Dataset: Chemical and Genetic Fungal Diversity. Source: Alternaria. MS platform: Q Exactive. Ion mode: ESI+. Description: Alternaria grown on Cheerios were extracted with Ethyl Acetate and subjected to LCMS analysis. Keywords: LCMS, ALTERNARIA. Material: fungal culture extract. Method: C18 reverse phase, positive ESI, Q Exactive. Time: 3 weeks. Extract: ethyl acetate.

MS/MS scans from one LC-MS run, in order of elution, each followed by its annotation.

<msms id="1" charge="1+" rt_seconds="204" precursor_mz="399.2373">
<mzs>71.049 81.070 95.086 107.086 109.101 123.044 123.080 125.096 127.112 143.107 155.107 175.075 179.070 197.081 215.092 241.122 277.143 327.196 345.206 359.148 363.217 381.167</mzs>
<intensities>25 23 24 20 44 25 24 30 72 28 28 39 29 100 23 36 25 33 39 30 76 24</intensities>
<ann>"C4H7O+" "C6H9+" "C7H11+" "C8H11+" "C8H13+" "C7H7O2+" "C8H11O+" "C8H13O+" "C8H15O+" "C8H15O2+" "C9H15O2+" "C11H11O2+" "C10H11O3+" "C10H13O4+" "C10H15O5+" "" "" "C21H27O3+ (H8O4 lost)" "C21H29O4+ (3 H2O lost)" "" "C21H31O5+ (2 H2O lost)" ""</ann>
</msms>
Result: C21H35O7+; most likely C21H34O7 as [M+H]+. No structure assigned. Estimated probability 0.94.

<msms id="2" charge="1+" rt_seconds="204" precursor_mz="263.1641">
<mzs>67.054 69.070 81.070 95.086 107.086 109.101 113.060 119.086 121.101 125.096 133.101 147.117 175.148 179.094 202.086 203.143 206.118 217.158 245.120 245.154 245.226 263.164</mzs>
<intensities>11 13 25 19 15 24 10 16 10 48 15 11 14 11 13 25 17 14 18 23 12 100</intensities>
<ann>"C5H7+" "C5H9+" "C6H9+" "C7H11+" "C8H11+" "C8H13+" "C6H9O2+" "C9H11+" "" "C8H13O+" "" "" "C13H19+ (C3H4O3 lost)" "" "" "C14H19O+ (C2H4O2 lost)" "" "C15H21O+ (CH2O2 lost)" "" "C16H21O2+ (H2O lost)" "" "C16H23O3+ precursor"</ann>
</msms>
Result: The ion is C16H23O3+. Estimated probability 1.00.

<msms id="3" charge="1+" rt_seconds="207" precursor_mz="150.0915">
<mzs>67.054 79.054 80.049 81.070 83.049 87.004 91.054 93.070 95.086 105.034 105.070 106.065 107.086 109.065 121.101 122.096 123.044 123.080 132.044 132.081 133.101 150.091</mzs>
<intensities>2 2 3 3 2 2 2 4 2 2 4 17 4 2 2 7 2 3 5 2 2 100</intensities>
<ann>"C5H7+ (C4H5NO lost)" "C6H7+ (C3H5NO lost)" "C5H6N+ (C4H6O lost)" "C6H9+ (C3H3NO lost)" "C5H7O+ (C4H5N lost)" "" "C7H7+ (C2H5NO lost)" "C7H9+ (C2H3NO lost)" "C7H11+ (C2HNO lost)" "C7H5O+ (C2H7N lost)" "C8H9+ (CH3NO lost)" "C7H8N+ (C2H4O lost)" "C8H11+ (HNCO lost)" "C7H9O+ (C2H3N lost)" "" "C8H12N+ (CO lost)" "" "C8H11O+ (HCN lost)" "" "C9H10N+ (H2O lost)" "" "C9H12NO+ precursor"</ann>
</msms>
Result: The ion is C9H12NO+. Estimated probability 1.00.

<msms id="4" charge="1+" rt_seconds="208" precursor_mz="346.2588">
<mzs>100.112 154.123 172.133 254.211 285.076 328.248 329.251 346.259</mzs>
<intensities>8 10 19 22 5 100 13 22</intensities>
<ann>"C6H14N+" "C9H16NO+" "C9H18NO2+" "C15H28NO2+ (C3H8O3 lost)" "" "C18H34NO4+ (H2O lost)" "" "C18H36NO5+ precursor"</ann>
</msms>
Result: C18H36NO5+; most likely C18H35NO5 as [M+H]+. No structure assigned. Estimated probability 0.97.

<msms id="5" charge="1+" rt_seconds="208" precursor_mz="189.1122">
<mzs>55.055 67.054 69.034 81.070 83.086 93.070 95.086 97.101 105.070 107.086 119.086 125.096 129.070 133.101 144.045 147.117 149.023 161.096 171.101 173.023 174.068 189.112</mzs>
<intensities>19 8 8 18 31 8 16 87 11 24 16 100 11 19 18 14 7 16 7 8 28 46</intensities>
<ann>"C4H7+" "C5H7+" "C4H5O+" "C6H9+" "C6H11+" "C7H9+ (C2H8O4 lost)" "C7H11+ (C2H6O4 lost)" "C7H13+ (C2H4O4 lost)" "C8H9+ (CH8O4 lost)" "C8H11+ (CH6O4 lost)" "" "C8H13O+ (CH2O2 + H2O lost)" "" "" "" "" "" "" "C9H15O3+ (H2O lost)" "" "" "C9H17O4+ precursor"</ann>
</msms>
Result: C9H17O4+; most likely C9H16O4 as [M+H]+. No structure assigned. Likely class: Fatty Acyls. Estimated probability 0.93.
Possible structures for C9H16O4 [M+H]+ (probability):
- Azelaic acid, O=C(O)CCCCCCCC(=O)O, p=0.24
- 3-ethylheptanedioic acid, CCC(CCCC(=O)O)CC(=O)O, p=0.03
- 3,4-dimethylheptanedioic acid, CC(CCC(=O)O)C(C)CC(=O)O, p=0.03
- other, p=0.70

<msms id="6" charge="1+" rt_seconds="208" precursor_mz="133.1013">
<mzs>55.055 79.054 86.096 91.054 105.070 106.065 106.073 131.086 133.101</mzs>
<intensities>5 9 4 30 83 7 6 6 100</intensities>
<ann>"C4H7+ (C6H6 lost)" "C6H7+ (C4H6 lost)" "" "C7H7+ (C3H6 lost)" "C8H9+ (C2H4 lost)" "" "" "" ""</ann>
</msms>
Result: The ion is C10H13+. Estimated probability 1.00.

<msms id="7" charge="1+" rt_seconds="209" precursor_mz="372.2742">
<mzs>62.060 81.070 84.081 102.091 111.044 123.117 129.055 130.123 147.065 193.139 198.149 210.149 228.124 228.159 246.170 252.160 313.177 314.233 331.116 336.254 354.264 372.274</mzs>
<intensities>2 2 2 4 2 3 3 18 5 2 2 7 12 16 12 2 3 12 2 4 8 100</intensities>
<ann>"C2H8NO+" "C6H9+" "C5H10N+" "C5H12NO+" "C6H7O2+" "C9H15+" "C6H9O3+" "C7H16NO+" "C6H11O4+" "" "C11H20NO2+" "C12H20NO2+" "C11H18NO4+" "C12H22NO3+" "C12H24NO4+" "" "" "C17H32NO4+ (C3H6O lost)" "" "C20H34NO3+ (2 H2O lost)" "C20H36NO4+ (H2O lost)" "C20H38NO5+ precursor"</ann>
</msms>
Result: C20H38NO5+; most likely C20H37NO5 as [M+H]+. No structure assigned. Estimated probability 0.73.

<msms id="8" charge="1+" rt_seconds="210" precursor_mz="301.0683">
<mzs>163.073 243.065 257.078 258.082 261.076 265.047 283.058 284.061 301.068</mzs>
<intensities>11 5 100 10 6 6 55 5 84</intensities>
<ann>"" "C14H11O4+ (H3NaO2 lost)" "C13H14NaO4+ (CO2 lost)" "" "C14H13O5+ (HNaO lost)" "" "C14H12NaO5+ (H2O lost)" "" "C14H14NaO6+ precursor"</ann>
</msms>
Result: C14H14NaO6+; most likely C14H14O6 as [M+Na]+. No structure assigned. Estimated probability 0.97.
Possible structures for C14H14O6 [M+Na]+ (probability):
- Alternarienonic acid, COc1cc(O)c(C(=O)O)c(C2=C(C)CC(O)C2=O)c1, p=0.12
- COc1cc(O)c2c(c1)C(C(=O)O)=C(C)CC(O)C2=O, p=0.03
- other, p=0.85
